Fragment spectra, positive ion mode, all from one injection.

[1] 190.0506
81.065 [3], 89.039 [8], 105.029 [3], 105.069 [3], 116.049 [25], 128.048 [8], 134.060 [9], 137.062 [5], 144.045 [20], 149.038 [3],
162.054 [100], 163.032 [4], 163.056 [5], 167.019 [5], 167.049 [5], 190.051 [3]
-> [M+H]+ of Kynurenic acid (C10H7NO3); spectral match. O=C(O)c1cc(=O)c2ccccc2[nH]1. Class: Organoheterocyclic compounds > Quinolines and derivatives. Eluted at 69 s.
Annotated peaks: 190.051 precursor | 162.054 C9H8NO2+ (loss of CO) | 144.045 C9H6NO+ (loss of CH2O2) | 134.060 C8H8NO+ (loss of C2O2) | 116.049 C8H6N+ (loss of C2H2O3) | 89.039 C7H5+ (loss of C3H3NO3)

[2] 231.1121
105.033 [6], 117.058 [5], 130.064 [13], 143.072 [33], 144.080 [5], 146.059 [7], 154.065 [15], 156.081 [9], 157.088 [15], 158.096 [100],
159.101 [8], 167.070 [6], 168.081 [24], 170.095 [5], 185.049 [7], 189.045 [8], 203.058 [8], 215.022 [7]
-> Formula C13H14N2O2, ion [M+H]+. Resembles Tetrahydroharman-3-carboxylic acid (CC1NC(C(=O)O)Cc2c1[nH]c1ccccc21) but not peak for peak; possibly an isomer. Eluted at 123 s.
Annotated peaks: 168.081 C12H10N+ (loss of CH5NO2) | 158.096 C11H12N+ (loss of C2H3NO2) | 156.081 C11H10N+ (loss of C2H5NO2) | 154.065 C11H8N+ (loss of C2H7NO2) | 146.059 C9H8NO+ (loss of C4H7NO) | 144.080 C10H10N+ (loss of C3H5NO2) | 130.064 C9H8N+ (loss of C4H7NO2)

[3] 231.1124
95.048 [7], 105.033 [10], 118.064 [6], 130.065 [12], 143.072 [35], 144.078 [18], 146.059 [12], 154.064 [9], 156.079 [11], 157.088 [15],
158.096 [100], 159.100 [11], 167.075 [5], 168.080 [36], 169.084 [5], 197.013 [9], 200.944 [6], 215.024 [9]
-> Tentative: Tetrahydroharman-3-carboxylic acid (C13H14N2O2, [M+H]+), CC1NC(C(=O)O)Cc2c1[nH]c1ccccc21, or a close isomer. (Alkaloids and derivatives / Harmala alkaloids). Eluted at 139 s.
Annotated peaks: 168.080 C12H10N+ (loss of CH5NO2) | 158.096 C11H12N+ (loss of C2H3NO2) | 154.064 C11H8N+ (loss of C2H7NO2) | 146.059 C9H8NO+ (loss of C4H7NO) | 130.065 C9H8N+ (loss of C4H7NO2) | 118.064 C8H8N+ (loss of C5H7NO2)

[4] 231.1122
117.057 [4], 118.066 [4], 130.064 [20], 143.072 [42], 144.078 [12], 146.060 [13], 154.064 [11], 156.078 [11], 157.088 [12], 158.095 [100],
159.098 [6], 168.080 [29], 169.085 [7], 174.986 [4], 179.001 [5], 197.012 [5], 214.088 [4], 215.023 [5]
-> Putatively Tetrahydroharman-3-carboxylic acid (C13H14N2O2, [M+H]+): CC1NC(C(=O)O)Cc2c1[nH]c1ccccc21 A positional isomer or stereoisomer could give the same spectrum. Eluted at 140 s.
Annotated peaks: 214.088 C13H12NO2+ (loss of NH3) | 168.080 C12H10N+ (loss of CH5NO2) | 158.095 C11H12N+ (loss of C2H3NO2) | 154.064 C11H8N+ (loss of C2H7NO2) | 146.060 C9H8NO+ (loss of C4H7NO) | 130.064 C9H8N+ indolylmethyl (quinolinium) | 118.066 C8H8N+ (loss of C5H7NO2)

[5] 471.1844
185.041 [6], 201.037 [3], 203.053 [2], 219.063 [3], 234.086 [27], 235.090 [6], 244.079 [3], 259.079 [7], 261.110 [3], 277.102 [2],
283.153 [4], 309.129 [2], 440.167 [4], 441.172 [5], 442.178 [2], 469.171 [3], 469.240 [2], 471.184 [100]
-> C20H32NaO11+; most likely C20H32O11 as [M+Na]+. No structure assigned. (p = 0.98). Eluted at 169 s.
Chance of each structure for C20H32O11 [M+Na]+: COc1cc(CCCO)cc(OC)c1OC(CO)COC1OC(CO)C(O)C(O)C1O (in silico) (16%) | COc1cc(OC(CO)COC2OC(CO)C(O)C(O)C2O)c(OC)cc1CCCO (8%) | not listed (76%)
Annotated peaks: 471.184 precursor | 441.172 C19H30NaO10+ (loss of CH2O) | 309.129 C14H22NaO6+ (loss of C6H10O5) | 261.110 C13H18NaO4+ | 219.063 C10H12NaO4+ | 203.053 C6H12NaO6+ | 201.037 C6H10NaO6+

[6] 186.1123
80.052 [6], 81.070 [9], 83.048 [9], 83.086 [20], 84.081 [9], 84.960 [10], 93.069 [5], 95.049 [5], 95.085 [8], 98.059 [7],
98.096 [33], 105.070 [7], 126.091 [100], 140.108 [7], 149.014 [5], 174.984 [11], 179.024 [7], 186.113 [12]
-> C9H16NO3+; most likely C9H15NO3 as [M+H]+. No structure assigned. (p = 0.93). Eluted at 178 s.
Annotated peaks: 186.113 precursor | 140.108 C8H14NO+ (loss of CH2O2) | 126.091 C7H12NO+ (loss of C2H4O2) | 105.070 C8H9+ (loss of CH7NO3) | 98.096 C6H12N+ (loss of C3H4O3) | 98.059 C5H8NO+ (loss of C4H8O2) | 95.085 C7H11+ (loss of C2H5NO3) | 95.049 C6H7O+ (loss of C3H9NO2) | 93.069 C7H9+ (loss of C2H7NO3) | 84.081 C5H10N+ (loss of C4H6O3) | 83.086 C6H11+ (loss of C3H5NO3) | 83.048 C5H7O+ (loss of C4H9NO2) | 81.070 C6H9+ (loss of C3H7NO3) | 80.052 C5H6N+ (loss of C4H10O3)

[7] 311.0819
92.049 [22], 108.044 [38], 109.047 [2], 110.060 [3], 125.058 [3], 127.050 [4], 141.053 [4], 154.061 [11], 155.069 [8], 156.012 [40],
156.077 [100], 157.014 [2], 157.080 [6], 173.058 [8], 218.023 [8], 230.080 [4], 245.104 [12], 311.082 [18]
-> Ion formula C12H15N4O4S+; adduct and structure open. Class: Benzene and substituted derivatives. (p = 1.00). Eluted at 230 s.
Annotated peaks: 311.082 precursor | 245.104 C12H13N4O2+ (loss of H2O2S) | 218.023 C6H8N3O4S+ (loss of C6H7N) | 156.077 C6H10N3O2+ (loss of C6H5NO2S) | 156.012 C6H6NO2S+ (loss of C6H9N3O2) | 154.061 C6H8N3O2+ (loss of C6H7NO2S) | 108.044 C6H6NO+ | 92.049 C6H6N+

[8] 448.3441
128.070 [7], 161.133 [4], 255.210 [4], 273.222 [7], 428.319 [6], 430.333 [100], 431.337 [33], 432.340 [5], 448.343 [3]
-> Ion formula C27H46NO4+; adduct and structure open. Class: Steroids and steroid derivatives. (p = 1.00). Eluted at 242 s.
Annotated peaks: 448.343 precursor | 430.333 C27H44NO3+ (loss of H2O) | 273.222 C19H29O+ (loss of C8H17NO3) | 161.133 C12H17+ | 128.070 C6H10NO2+

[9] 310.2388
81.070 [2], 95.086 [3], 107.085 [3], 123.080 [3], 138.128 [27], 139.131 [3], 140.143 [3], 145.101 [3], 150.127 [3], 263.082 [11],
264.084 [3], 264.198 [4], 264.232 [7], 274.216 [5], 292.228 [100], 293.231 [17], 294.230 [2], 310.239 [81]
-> Ion formula C18H32NO3+; adduct and structure open. (p = 1.00). Eluted at 243 s.
Annotated peaks: 310.239 precursor | 292.228 C18H30NO2+ (loss of H2O) | 274.216 C18H28NO+ (loss of 2 H2O) | 264.232 C17H30NO+ (loss of CH2O2) | 264.198 C16H26NO2+ (loss of C2H6O) | 138.128 C9H16N+ (loss of C9H16O3)

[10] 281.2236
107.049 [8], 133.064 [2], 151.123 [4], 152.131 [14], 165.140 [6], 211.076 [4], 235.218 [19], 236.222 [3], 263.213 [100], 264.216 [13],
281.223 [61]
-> C16H29N2O2+; most likely C16H28N2O2 as [M+H]+. No structure assigned. (p = 0.98). Eluted at 245 s.
Annotated peaks: 281.223 precursor | 263.213 C16H27N2O+ (loss of H2O) | 235.218 C15H27N2+ (loss of CH2O2) | 165.140 C10H17N2+ (loss of C6H12O2) | 107.049 C7H7O+ (loss of C9H22N2O)

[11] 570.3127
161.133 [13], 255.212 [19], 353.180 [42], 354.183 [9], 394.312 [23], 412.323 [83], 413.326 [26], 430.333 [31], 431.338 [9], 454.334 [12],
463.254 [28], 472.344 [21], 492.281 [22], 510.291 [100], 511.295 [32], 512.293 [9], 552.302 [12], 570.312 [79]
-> C29H48NO8S+; most likely C29H47NO8S as [M+H]+. No structure assigned. (p = 0.90). Eluted at 251 s.
Annotated peaks: 570.312 precursor | 552.302 C29H46NO7S+ (loss of H2O) | 510.291 C27H44NO6S+ (loss of C2H4O2) | 492.281 C27H42NO5S+ (loss of C2H6O3) | 472.344 C29H46NO4+ (loss of H2O4S) | 463.254 C26H39O5S+ (loss of C3H9NO3) | 454.334 C26H48NO3S+ (loss of C3O5) | 353.180 C19H29O4S+ | 255.212 C19H27+ | 161.133 C12H17+

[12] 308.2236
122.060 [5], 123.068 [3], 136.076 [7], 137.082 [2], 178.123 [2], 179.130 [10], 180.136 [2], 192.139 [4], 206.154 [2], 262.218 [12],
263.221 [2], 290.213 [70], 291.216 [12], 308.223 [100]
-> C18H30NO3+; most likely C18H29NO3 as [M+H]+. No structure assigned. Class: Pyridines and derivatives. (p = 1.00). Eluted at 253 s.
Annotated peaks: 308.223 precursor | 290.213 C18H28NO2+ (loss of H2O) | 262.218 C17H28NO+ (loss of CH2O2) | 192.139 C12H18NO+ (loss of C6H12O2) | 136.076 C8H10NO+ (loss of C10H20O2) | 122.060 C7H8NO+ (loss of C11H22O2)

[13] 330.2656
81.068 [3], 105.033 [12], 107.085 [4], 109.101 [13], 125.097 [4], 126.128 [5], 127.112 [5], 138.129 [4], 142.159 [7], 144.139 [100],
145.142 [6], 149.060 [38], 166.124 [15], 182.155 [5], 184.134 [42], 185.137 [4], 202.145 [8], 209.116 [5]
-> Tentative composition C18H36NO4+. (p = 0.50). Eluted at 264 s.
Annotated peaks: 202.145 C10H20NO3+ (loss of C8H16O) | 184.134 C10H18NO2+ (loss of C8H18O2) | 182.155 C11H20NO+ (loss of C7H16O3) | 166.124 C10H16NO+ (loss of C8H20O3) | 149.060 C9H9O2+ (loss of C9H27NO2) | 144.139 C8H18NO+ (loss of C10H18O3) | 142.159 C9H20N+ (loss of C9H16O4) | 138.129 C9H16N+ (loss of C9H20O4) | 127.112 C8H15O+ | 126.128 C8H16N+ | 109.101 C8H13+ | 105.033 C7H5O+

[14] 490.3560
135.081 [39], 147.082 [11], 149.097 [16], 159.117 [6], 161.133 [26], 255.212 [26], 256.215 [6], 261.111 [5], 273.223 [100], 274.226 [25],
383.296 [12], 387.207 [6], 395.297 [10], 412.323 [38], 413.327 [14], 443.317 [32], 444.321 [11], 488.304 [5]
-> Ion formula C29H48NO5+; adduct and structure open. Class: Steroids and steroid derivatives. (p = 0.97). Eluted at 264 s.
Annotated peaks: 443.317 C28H43O4+ (loss of CH5NO) | 412.323 C27H42NO2+ (loss of C2H6O3) | 395.297 C27H39O2+ (loss of C2H9NO3) | 383.296 C26H39O2+ (loss of C3H9NO3) | 273.223 C19H29O+ | 261.111 C15H17O4+ | 255.212 C19H27+ | 161.133 C12H17+ | 159.117 C12H15+ | 149.097 C10H13O+ | 147.082 C10H11O+ | 135.081 C9H11O+

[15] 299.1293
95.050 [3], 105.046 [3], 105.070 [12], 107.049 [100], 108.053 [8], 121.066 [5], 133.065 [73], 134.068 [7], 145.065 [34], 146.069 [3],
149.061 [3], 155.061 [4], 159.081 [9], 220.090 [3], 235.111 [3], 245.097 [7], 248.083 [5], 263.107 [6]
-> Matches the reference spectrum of Enterolactone. Formula C18H18O4, ion [M+H]+, structure O=C1OCC(Cc2cccc(O)c2)C1Cc1cccc(O)c1. Compound class: Lignans, neolignans and related compounds > Furanoid lignans. Eluted at 266 s.
Annotated peaks: 245.097 C18H13O+ (loss of 3 H2O) | 159.081 C11H11O+ (loss of C7H8O3) | 149.061 C9H9O2+ (loss of C9H10O2) | 145.065 C10H9O+ (loss of C8H10O3) | 133.065 C9H9O+ (loss of C9H10O3) | 121.066 C8H9O+ (loss of C10H10O3) | 107.049 C7H7O+ (piece *Cc1cccc(O)c1) | 105.070 C8H9+ (loss of C10H10O4)

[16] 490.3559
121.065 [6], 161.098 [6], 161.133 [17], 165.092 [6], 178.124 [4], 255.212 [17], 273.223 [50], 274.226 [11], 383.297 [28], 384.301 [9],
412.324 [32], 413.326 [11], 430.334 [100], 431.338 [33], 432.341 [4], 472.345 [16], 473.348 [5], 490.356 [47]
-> C29H48NO5+; most likely C29H47NO5 as [M+H]+. No structure assigned. (p = 0.94). Eluted at 276 s.
Chance of each structure for C29H47NO5 [M+H]+: CC(=O)OC1CC(CO)CNC12OC1CC3C4CCC5CC(O)CCC5(C)C4CCC3(C)C1C2C (in silico) (15%) | CC(=O)OC1CCC2(C)C(CCC3C2CCC2(C)C3CC3OC4(NCC(CO)CC4O)C(C)C32)C1 (in silico) (3%) | not listed (82%)
Annotated peaks: 490.356 precursor | 472.345 C29H46NO4+ (loss of H2O) | 430.334 C27H44NO3+ (loss of C2H4O2) | 412.324 C27H42NO2+ (loss of C2H6O3) | 383.297 C26H39O2+ (loss of C3H9NO3) | 273.223 C19H29O+ | 255.212 C19H27+ | 178.124 C11H16NO+ | 165.092 C10H13O2+ | 161.133 C12H17+ | 161.098 C11H13O+ | 121.065 C8H9O+

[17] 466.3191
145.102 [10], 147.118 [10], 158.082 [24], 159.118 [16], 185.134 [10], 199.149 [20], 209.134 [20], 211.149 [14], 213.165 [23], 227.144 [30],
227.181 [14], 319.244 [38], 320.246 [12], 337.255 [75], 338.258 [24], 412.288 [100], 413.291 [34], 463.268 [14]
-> Level 2: glycocholic acid | C26H43NO6 | [M+H]+ | C1C(O)CCC2(C)C1CC(O)C1C2CC(O)C2(C)C(C(C)CCC(=O)NCC(=O)O)CCC12. Belongs to Steroids and steroid derivatives. Eluted at 284 s.
Annotated peaks: 412.288 C26H38NO3+ (loss of 3 H2O) | 337.255 C24H33O+ (loss of C2H11NO5) | 319.244 C24H31+ (loss of C2H13NO6) | 227.181 C17H23+ | 227.144 C16H19O+ | 213.165 C16H21+ | 211.149 C16H19+ | 209.134 C16H17+ | 199.149 C15H19+ | 185.134 C14H17+ | 159.118 C12H15+ | 158.082 C7H12NO3+ (piece *C(C)CCC(=O)NCC(=O)O) | 147.118 C11H15+ | 145.102 C11H13+

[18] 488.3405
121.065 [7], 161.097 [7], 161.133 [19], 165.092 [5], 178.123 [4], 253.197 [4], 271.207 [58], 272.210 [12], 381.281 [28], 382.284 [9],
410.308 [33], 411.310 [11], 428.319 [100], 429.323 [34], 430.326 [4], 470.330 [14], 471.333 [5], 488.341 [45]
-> Ion formula C29H46NO5+; adduct and structure open. Class: Steroids and steroid derivatives. (p = 1.00). Eluted at 290 s.
Annotated peaks: 488.341 precursor | 470.330 C29H44NO4+ (loss of H2O) | 428.319 C27H42NO3+ (loss of C2H4O2) | 410.308 C27H40NO2+ (loss of C2H6O3) | 381.281 C26H37O2+ (loss of C3H9NO3) | 271.207 C19H27O+ | 165.092 C10H13O2+ | 161.133 C12H17+ | 161.097 C11H13O+ | 121.065 C8H9O+

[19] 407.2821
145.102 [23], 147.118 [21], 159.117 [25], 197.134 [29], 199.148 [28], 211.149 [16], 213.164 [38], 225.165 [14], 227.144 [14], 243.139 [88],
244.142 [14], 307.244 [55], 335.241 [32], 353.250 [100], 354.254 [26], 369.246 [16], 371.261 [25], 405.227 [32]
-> [M+H]+ of C24H38O5. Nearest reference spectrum 3-alpha-7-beta-12-keto, C1C(=O)C2(C)C(C(C)CCC(=O)O)CCC2C2C(O)CC3CC(O)CCC3(C)C12; the fit is partial, so an isomer is as likely. (Steroids and steroid derivatives). Eluted at 294 s.
Annotated peaks: 371.261 C24H35O3+ (loss of 2 H2O) | 353.250 C24H33O2+ (loss of 3 H2O) | 335.241 C24H31O+ (loss of H8O4) | 213.164 C16H21+ (loss of C8H18O5) | 211.149 C16H19+ (loss of C8H20O5) | 199.148 C15H19+ | 197.134 C15H17+ | 159.117 C12H15+ | 147.118 C11H15+ | 145.102 C11H13+

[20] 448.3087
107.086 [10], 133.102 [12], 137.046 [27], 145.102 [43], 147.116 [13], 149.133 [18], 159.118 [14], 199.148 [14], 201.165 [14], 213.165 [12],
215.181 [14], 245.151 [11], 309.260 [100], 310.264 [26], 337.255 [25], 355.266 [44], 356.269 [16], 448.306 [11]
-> Ion formula C26H42NO5+; adduct and structure open. (p = 1.00). Eluted at 302 s.
Annotated peaks: 448.306 precursor | 355.266 C24H35O2+ (loss of C2H7NO3) | 337.255 C24H33O+ (loss of C2H9NO4) | 309.260 C23H33+ (loss of C3H9NO5) | 215.181 C16H23+ | 213.165 C16H21+ | 201.165 C15H21+ | 199.148 C15H19+ | 159.118 C12H15+ | 149.133 C11H17+ | 147.116 C11H15+ | 145.102 C11H13+ | 137.046 C4H9O5+ | 133.102 C10H13+ | 107.086 C8H11+

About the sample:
Species: Homo sapiens
MS platform: impact
Run details: material: feces; method: C18 reverse phase, positive ESI, Bruker Maxis Impact; clinical group: type 1 diabetes; extract: methanol-water (1:1)
Data set: SEED Grants - - Fecal
Keywords: GNPS, SEED Grants, Metabolomics, Fecal
MassIVE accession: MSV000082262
